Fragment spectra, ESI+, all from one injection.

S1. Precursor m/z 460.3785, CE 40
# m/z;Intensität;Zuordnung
134.0936;3;
158.0936;3;
215.0555;4;
256.1698;5;
274.1800;16;C17H24NO2+ (C12H26O lost)
314.2840;26;C22H36N+ (C7H14O3 lost)
396.3633;7;C28H46N+ (CH2O2 + H2O lost)
424.3572;11;C29H46NO+ (2 H2O lost)
442.3678;100;C29H48NO2+ (H2O lost)
443.3708;8;
460.3786;53;precursor
ID: Ion C29H50NO3+, likely [M+H]+ of C29H49NO3; structure open. Observed at 401 s.

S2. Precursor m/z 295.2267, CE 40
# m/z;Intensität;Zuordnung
55.0550;23;C4H7+
57.0707;27;C4H9+
67.0549;58;C5H7+
69.0706;15;C5H9+
79.0548;21;C6H7+
81.0705;37;C6H9+
83.0861;18;C6H11+
85.0290;17;C4H5O2+
85.0654;18;C5H9O+
90.9771;37;
93.0704;25;C7H9+
95.0860;19;C7H11+
97.1017;19;C7H13+ (C11H18O3 lost)
105.0704;20;C8H9+ (C10H22O3 lost)
107.0858;28;C8H11+ (C10H20O3 lost)
109.1016;29;C8H13+ (C10H18O3 lost)
121.1016;18;C9H13+ (C9H18O3 lost)
125.0962;15;C8H13O+ (C10H18O2 lost)
133.0650;85;C9H9O+ (C9H22O2 lost)
135.1173;19;C10H15+ (C8H16O3 lost)
137.0962;16;C9H13O+ (C9H18O2 lost)
158.9641;19;
189.1118;14;
216.1808;24;
221.1174;25;
259.2056;20;C18H27O+ (2 H2O lost)
277.2162;100;C18H29O2+ (H2O lost)
295.2255;16;precursor
ID: Composition C18H31O3+; not identified further. Observed at 401 s.

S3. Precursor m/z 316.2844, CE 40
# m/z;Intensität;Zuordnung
57.0706;5;C4H9+
60.0450;4;C2H6NO+
70.0655;5;C4H8N+
71.0860;3;C5H11+
81.0703;3;C6H9+
87.0446;61;C4H7O2+
88.0761;10;C4H10NO+
93.0700;3;C7H9+
95.0495;3;C6H7O+
95.0859;3;C7H11+
102.0917;6;C5H12NO+
109.0651;3;C7H9O+
119.0854;2;
159.1172;2;
162.0197;2;
215.8135;5;
215.8477;2;
256.2636;29;C16H34NO+ (C2H4O2 lost)
257.2658;2;
299.1620;40;
299.1968;2;
316.2852;100;precursor
ID: Composition C18H38NO3+; not identified further. Observed at 401 s.
Ranked candidates for C18H37NO3 [M+H]+: 2-[dodecyl(2-hydroxyethyl)amino]ethyl acetate, CCCCCCCCCCCCN(CCO)CCOC(C)=O (28%); other (72%)

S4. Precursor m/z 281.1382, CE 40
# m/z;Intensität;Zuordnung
55.0551;6;C4H7+
57.0343;18;C3H5O+
61.0292;13;C2H5O2+
69.0342;35;C4H5O+
81.0341;5;C5H5O+
83.0497;12;C5H7O+ (C10H14O4 lost)
85.0290;16;C4H5O2+ (C11H16O3 lost)
91.0395;12;C3H7O3+ (C12H14O2 lost)
91.0544;4;C7H7+ (C8H14O5 lost)
99.0445;4;C5H7O2+ (C10H14O3 lost)
105.0706;5;C8H9+ (C7H12O5 lost)
107.0859;63;C8H11+ (C7H10O5 lost)
111.0443;9;C6H7O2+ (C9H14O3 lost)
119.0858;9;C9H11+ (C6H10O5 lost)
129.0548;14;C6H9O3+ (C9H12O2 lost)
135.0805;100;C9H11O+ (C6H10O4 lost)
136.0835;4;
147.0651;10;C6H11O4+ (C9H10O lost)
239.0596;4;
281.1378;6;precursor
ID: Composition C15H21O5+; not identified further. Observed at 402 s.
Ranked candidates for C15H22O6 [M+H-H2O]+: Cc1ccc(C2OC(CO)C(O)C(C(O)CO)O2)cc1C (27%); Cc1ccc(C2OCC(O)C(C(O)C(O)CO)O2)cc1C (9%); Cc1ccc(C2OCC(O)C(C(O)C(O)CO)O2)c(C)c1 (7%); other (57%)

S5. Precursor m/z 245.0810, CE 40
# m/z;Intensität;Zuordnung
57.0707;7;
62.0608;5;
71.0862;4;
91.0545;3;
107.0861;3;
128.0620;3;
135.0805;3;
143.0855;3;
147.0440;10;C9H7O2+ (C5H6O2 lost)
171.0802;3;
175.0391;91;C10H7O3+ (C4H6O lost)
176.0427;4;
189.0189;3;
189.0545;4;C11H9O3+ (C3H4O lost)
199.0764;3;
203.0344;3;
217.0874;10;C13H13O3+ (CO lost)
227.0701;11;C14H11O3+ (H2O lost)
245.0807;100;precursor
ID: Composition C14H13O4+; not identified further. Likely class: Coumarins and derivatives. Observed at 402 s.

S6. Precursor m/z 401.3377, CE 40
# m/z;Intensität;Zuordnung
57.0704;8;C4H9+
58.0659;20;C3H8N+
67.0548;8;C5H7+
69.0703;9;C5H9+
70.0657;89;C4H8N+
72.0811;7;C4H10N+
79.0547;7;C6H7+
81.0703;21;C6H9+
83.0858;7;C6H11+
88.0759;11;C4H10NO+
93.0699;10;C7H9+
95.0858;17;C7H11+
105.0697;7;C8H9+
109.1014;8;C8H13+
119.0852;8;C9H11+
121.1009;10;C9H13+
135.1160;7;
229.0750;11;
300.9471;9;
318.2781;7;
319.2244;9;
336.2896;32;C21H38NO2+ (CH7NO2 lost)
365.3163;70;C22H41N2O2+ (2 H2O lost)
369.1949;31;
383.3266;100;C22H43N2O3+ (H2O lost)
384.3268;10;
387.2071;14;
401.3370;62;precursor
ID: Ion C22H45N2O4+, likely [M+H]+ of C22H44N2O4; structure open. Observed at 402 s.

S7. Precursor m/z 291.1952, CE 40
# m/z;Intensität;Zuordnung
55.0549;7;C4H7+
57.0707;35;C4H9+
67.0549;11;C5H7+
79.0548;10;C6H7+
81.0705;10;C6H9+
85.0653;27;C5H9O+
88.0762;6;
91.0546;6;C7H7+
93.0704;8;C7H9+ (C11H18O3 lost)
95.0497;10;C6H7O+ (C12H20O2 lost)
95.0861;6;C7H11+ (C11H16O3 lost)
105.0702;6;C8H9+ (C10H18O3 lost)
107.0859;6;C8H11+ (C10H16O3 lost)
109.1015;9;C8H13+ (C10H14O3 lost)
119.0856;7;C9H11+ (C9H16O3 lost)
135.0805;5;C9H11O+ (C9H16O2 lost)
137.0962;12;C9H13O+ (C9H14O2 lost)
145.1012;6;C11H13+ (C7H14O3 lost)
147.0802;5;C10H11O+ (C8H16O2 lost)
163.1119;5;C11H15O+ (C7H12O2 lost)
179.1070;10;C11H15O2+ (C7H12O lost)
189.1282;5;C13H17O+ (C5H10O2 lost)
207.1383;15;C13H19O2+ (C5H8O lost)
243.2511;13;
245.1902;8;C17H25O+ (CH2O2 lost)
259.1672;7;
273.1850;17;C18H25O2+ (H2O lost)
291.1953;100;precursor
ID: Composition C18H27O3+; not identified further. Observed at 403 s.

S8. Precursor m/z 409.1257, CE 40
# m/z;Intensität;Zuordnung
143.0875;3;
171.0802;4;C12H11O+
175.0390;57;C10H7O3+
199.0399;4;C12H7O3+
199.0747;5;
203.0348;3;C11H7O4+
215.0716;3;C13H11O3+ (C8H11NaO4 lost)
217.0860;10;C13H13O3+ (C8H9NaO4 lost)
227.0703;57;C14H11O3+ (C7H11NaO4 lost)
228.0736;3;
245.0808;100;C14H13O4+ (C7H9NaO3 lost)
246.0847;5;
287.0913;7;C16H15O5+ (C5H7NaO2 lost)
309.0732;62;C16H14NaO5+ (C5H8O2 lost)
310.0776;3;
ID: (9-acetyloxy-8,8-dimethyl-2-oxo-9,10-dihydropyrano[2,3-f]chromen-10-yl) (Z)-2-methylbut-2-enoate, C21H22O7, [M+Na]+, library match (level 2). SMILES CC=C(C)C(=O)OC1c2c(ccc3ccc(=O)oc23)OC(C)(C)C1OC(C)=O. Observed at 404 s.

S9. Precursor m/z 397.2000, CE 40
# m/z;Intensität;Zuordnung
70.0658;9;
91.0547;4;C7H7+
119.0857;100;C9H11+
120.0889;3;
133.0647;3;
361.2834;4;
379.2951;13;
397.1980;7;precursor
ID: Composition C24H29O5+; not identified further. Observed at 405 s.
Ranked candidates for C24H30O6 [M+H-H2O]+: Dimethyldibenzylidene sorbitol, Cc1ccc(C2OC3COC(c4ccc(C)c(C)c4)OC3C(C(O)CO)O2)cc1C (21%); Cc1ccc(C)c(C2OC3COC(c4cc(C)ccc4C)OC3C(C(O)CO)O2)c1 (7%); other (72%)

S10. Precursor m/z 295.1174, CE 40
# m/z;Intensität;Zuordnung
67.0549;4;C5H7+
79.0547;4;
81.0705;3;
85.0290;3;
90.9772;7;
97.0288;13;C5H5O2+ (C10H14O4 lost)
105.0703;8;C8H9+ (C7H10O6 lost)
107.0859;6;C8H11+ (C7H8O6 lost)
127.0391;5;C6H7O3+ (C9H12O3 lost)
133.0649;100;C9H9O+ (C6H10O5 lost)
134.0682;5;
151.0756;5;C9H11O2+ (C6H8O4 lost)
158.9644;3;
216.8725;4;
277.2153;8;
295.1198;5;precursor
ID: Composition C15H19O6+; not identified further. Observed at 405 s.

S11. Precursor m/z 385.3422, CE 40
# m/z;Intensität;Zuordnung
55.0550;9;C4H7+
67.0549;7;C5H7+
69.0705;5;C5H9+
70.0657;2;
72.0814;60;C4H10N+
73.0653;3;C4H9O+
79.0548;2;
81.0704;9;C6H9+
83.0861;4;C6H11+
93.0703;4;C7H9+
95.0859;10;C7H11+
98.0603;3;C5H8NO+
107.0854;3;C8H11+
109.1019;4;C8H13+
121.1012;5;C9H13+
123.1168;2;
135.1169;3;C10H15+
214.1838;12;
300.9672;4;
332.2941;3;
350.3051;42;C22H40NO2+ (H2O + NH3 lost)
351.3083;7;
353.2025;2;
367.3316;60;C22H43N2O2+ (H2O lost)
368.3337;7;
385.3427;100;precursor
ID: Ion C22H45N2O3+, likely [M+H]+ of C22H44N2O3; structure open. Observed at 406 s.

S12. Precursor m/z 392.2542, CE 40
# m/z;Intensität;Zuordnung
57.0706;100;C4H9+
102.0915;4;
207.1132;20;C11H15N2O2+ (C10H19NO2 lost)
224.1398;20;C11H18N3O2+ (C10H16O2 lost)
290.1861;4;
308.1563;4;
308.1967;64;C16H26N3O3+ (C5H8O lost)
309.2007;4;
374.2437;62;C21H32N3O3+ (H2O lost)
374.2990;3;
375.2522;6;
392.2559;85;precursor
ID: Ion C21H34N3O4+, likely [M+H]+ of C21H33N3O4; structure open. Observed at 408 s.
Ranked candidates for C21H33N3O4 [M+H]+: CC(C)(C)C(=O)Nc1cc(NC(=O)C(C)(C)C)c(O)c(NC(=O)C(C)(C)C)c1 (in silico) (19%); other (81%)

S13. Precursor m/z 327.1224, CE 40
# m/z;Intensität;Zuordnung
55.0550;60;C4H7+
56.9657;4;
81.0705;4;
83.0498;100;C5H7O+
121.0285;5;C7H5O2+
149.0595;10;C9H9O2+ (C10H10O3 lost)
171.0813;4;
175.0393;5;C10H7O3+ (C9H12O2 lost)
199.0770;4;
215.0708;3;
227.0705;45;C14H11O3+ (C5H8O2 lost)
245.0823;4;C14H13O4+ (C5H6O lost)
295.1228;5;
295.1903;3;
300.9665;6;
313.2047;12;
327.1240;13;precursor
ID: Composition C19H19O5+; not identified further. Likely class: Coumarins and derivatives. Observed at 413 s.

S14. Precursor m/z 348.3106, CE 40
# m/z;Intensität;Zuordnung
56.0503;3;C3H6N+
56.9655;2;
57.0706;3;C4H9+
58.0658;4;C3H8N+
71.0861;2;C5H11+
72.0813;2;C4H10N+
74.0608;3;C3H8NO+
86.0604;3;C4H8NO+
88.0762;22;C4H10NO+
93.0702;2;C7H9+
104.0709;3;C4H10NO2+
132.1021;7;C6H14NO2+
136.0622;1;
162.1131;2;C7H16NO3+ (C12H26O lost)
166.1077;2;C6H16NO4+ (C13H26 lost)
176.1075;5;
177.1109;5;
224.2379;1;
256.2634;27;C16H34NO+ (C3H8O3 lost)
257.2667;2;
300.2899;8;C18H38NO2+ (CH4O2 lost)
300.9671;2;
316.1952;3;
317.2070;3;
331.1509;1;
331.1938;6;
331.2307;2;
348.3107;100;precursor
ID: Composition C19H42NO4+; not identified further. Observed at 416 s.

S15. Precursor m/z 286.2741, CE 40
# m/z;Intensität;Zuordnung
57.0706;11;C4H9+
58.0659;5;C3H8N+
70.0657;3;C4H8N+
71.0861;4;C5H11+
84.9602;2;
85.1016;2;
86.0606;13;C4H8NO+
88.0761;9;C4H10NO+ (C13H26O lost)
100.0762;14;C5H10NO+ (C12H26O lost)
104.0710;2;
118.0865;6;C5H12NO2+ (C12H24 lost)
156.9549;2;
175.0166;2;
217.0869;10;
226.2530;6;C15H32N+ (C2H4O2 lost)
230.2491;2;
242.2486;2;
245.0816;2;
257.1052;4;
268.2636;62;C17H34NO+ (H2O lost)
269.2669;6;
273.1123;4;
286.2744;100;precursor
ID: Ion C17H36NO2+, likely [M+H]+ of C17H35NO2; structure open. Observed at 416 s.

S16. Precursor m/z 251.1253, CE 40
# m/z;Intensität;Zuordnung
57.0705;1;C4H9+ (C8H11NaO4 lost)
95.0860;1;C7H11+ (C5H9NaO4 lost)
167.0853;1;
251.1254;100;precursor
ID: Ion C12H20NaO4+, likely [M+Na]+ of C12H20O4; structure open. Likely class: Fatty Acyls. This ion alone may not settle the call. Observed at 417 s.

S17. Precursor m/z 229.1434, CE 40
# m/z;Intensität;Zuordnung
57.0706;23;C4H9+ (C8H12O4 lost)
67.0548;4;C5H7+ (C7H14O4 lost)
75.0447;4;
90.9769;7;
92.9815;3;
95.0860;3;
99.0080;100;C4H3O3+ (C8H18O lost)
109.1013;3;
117.0185;27;C4H5O4+ (C8H16 lost)
155.0319;3;
173.0814;5;C8H13O4+ (C4H8 lost)
214.1222;6;
ID: Ion C12H21O4+, likely [M+H]+ of C12H20O4; structure open. Likely class: Fatty Acyls. Observed at 418 s.
Ranked candidates for C12H20O4 [M+H]+: Dibutyl maleate, CCCCOC(=O)C=CC(=O)OCCCC (10%); bis(2-methylpropyl) (E)-but-2-enedioate, CC(C)COC(=O)C=CC(=O)OCC(C)C (10%); bis(2-methylpropyl) 2-methylidenepropanedioate, C=C(C(=O)OCC(C)C)C(=O)OCC(C)C (4%); other (76%)

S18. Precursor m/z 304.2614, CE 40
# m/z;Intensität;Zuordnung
56.0502;18;C3H6N+
57.0706;14;C4H9+
58.0659;11;C3H8N+
60.0451;4;
71.0861;7;C5H11+
74.0606;20;C3H8NO+
85.1015;3;
86.0605;3;
88.0761;66;C4H10NO+
118.0864;15;
122.0813;16;
256.2633;100;C16H34NO+ (C2HNa lost)
257.2667;9;
286.2741;5;
ID: Composition C18H35NNaO+; not identified further. This ion alone may not settle the call. Observed at 418 s.

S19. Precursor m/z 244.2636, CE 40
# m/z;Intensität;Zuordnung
57.0705;8;C4H9+ (C11H25NO lost)
58.0657;1;C3H8N+ (C12H26O lost)
62.0606;6;C2H8NO+ (C13H26 lost)
71.0861;4;C5H11+ (C10H23NO lost)
85.1016;2;C6H13+ (C9H21NO lost)
226.2524;4;
244.2629;100;precursor
ID: Ion C15H34NO+, likely [M+H]+ of C15H33NO; structure open. Observed at 420 s.
Ranked candidates for C15H33NO [M+H]+: 2-(tridecan-2-ylamino)ethanol, CCCCCCCCCCCC(C)NCCO (15%); other (85%)

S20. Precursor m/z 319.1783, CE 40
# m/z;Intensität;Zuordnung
56.9656;3;
62.0608;1;C2H8NO+
64.9782;1;
69.0705;1;C5H9+
71.0499;1;C4H7O+
81.0705;2;C6H9+
84.9604;4;
88.0762;2;C4H10NO+
93.0706;1;C7H9+
98.9843;2;
105.0699;1;C8H9+
107.0860;1;C8H11+
109.0652;1;C7H9O+
121.1017;1;C9H13+ (C10H11N2NaO lost)
145.0646;2;C10H9O+ (C9H15N2Na lost)
155.0601;1;C10H7N2+ (C9H17NaO lost)
159.0663;3;C8H10NNaO+•
200.0917;6;C10H13N2NaO+•
215.1525;11;C12H20N2Na+ (C7H4O lost)
256.1232;1;
257.2674;2;
260.1135;9;
274.1335;2;C18H19NaO+•
291.1140;2;
300.9743;2;
301.1793;1;
301.2163;2;
319.1801;100;precursor
ID: Ion C19H24N2NaO+, likely [M+Na]+ of C19H24N2O; structure open. This ion alone may not settle the call. Observed at 420 s.

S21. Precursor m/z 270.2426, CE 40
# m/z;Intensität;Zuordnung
55.0550;29;C4H7+
57.0705;19;C4H9+
67.0549;38;C5H7+
69.0704;54;C5H9+
71.0496;17;C4H7O+ (C12H25NO lost)
81.0704;56;C6H9+ (C10H23NO2 lost)
83.0860;41;C6H11+ (C10H21NO2 lost)
84.9601;10;
85.0648;13;C5H9O+ (C11H23NO lost)
93.0701;12;C7H9+ (C9H23NO2 lost)
95.0860;100;C7H11+ (C9H21NO2 lost)
97.1014;31;C7H13+ (C9H19NO2 lost)
107.0522;15;
109.1014;47;C8H13+ (C8H19NO2 lost)
111.1169;16;C8H15+ (C8H17NO2 lost)
121.1009;16;C9H13+ (C7H19NO2 lost)
123.1166;22;C9H15+ (C7H17NO2 lost)
135.0029;91;
135.1168;19;C10H15+ (C6H17NO2 lost)
207.2107;14;C15H27+ (CH5NO2 lost)
217.1957;20;C16H25+ (2 H2O + NH3 lost)
227.0222;17;
229.0022;18;
235.2059;24;C16H27O+ (H2O + NH3 lost)
243.0168;17;
253.2164;11;C16H29O2+ (NH3 lost)
257.0322;49;
270.2422;72;precursor
ID: Composition C16H32NO2+; not identified further. Observed at 423 s.

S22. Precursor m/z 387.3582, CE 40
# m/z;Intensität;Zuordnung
55.0551;7;C4H7+
67.0548;4;C5H7+
69.0705;4;C5H9+
72.0815;56;C4H10N+
73.0475;3;
79.0550;4;C6H7+
81.0704;9;C6H9+
83.0859;6;C6H11+
93.0703;3;
95.0860;13;C7H11+
97.1014;3;
98.0602;5;C5H8NO+
105.0703;91;C8H9+
106.0736;4;
107.0861;3;
109.1013;7;C8H13+
215.2584;17;
300.9513;4;
334.3102;6;C22H40NO+ (2 H2O + NH3 lost)
352.3209;56;C22H42NO2+ (H2O + NH3 lost)
353.3253;6;
355.0703;7;
369.2400;4;
369.3477;56;C22H45N2O2+ (H2O lost)
370.2381;3;
370.3466;6;
387.3582;100;precursor
ID: Ion C22H47N2O3+, likely [M+H]+ of C22H46N2O3; structure open. Observed at 425 s.

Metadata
Organism or sample type: Triticum aestivum
MS platform: Thermo Q Exactive HF-X Orbitrap
Sample metadata: material: grain; strain: Zhoumai 22; method: positive polarity, C18; extract: 80% methanol; sample source: wheat grains; cultivar: ZM22
Title: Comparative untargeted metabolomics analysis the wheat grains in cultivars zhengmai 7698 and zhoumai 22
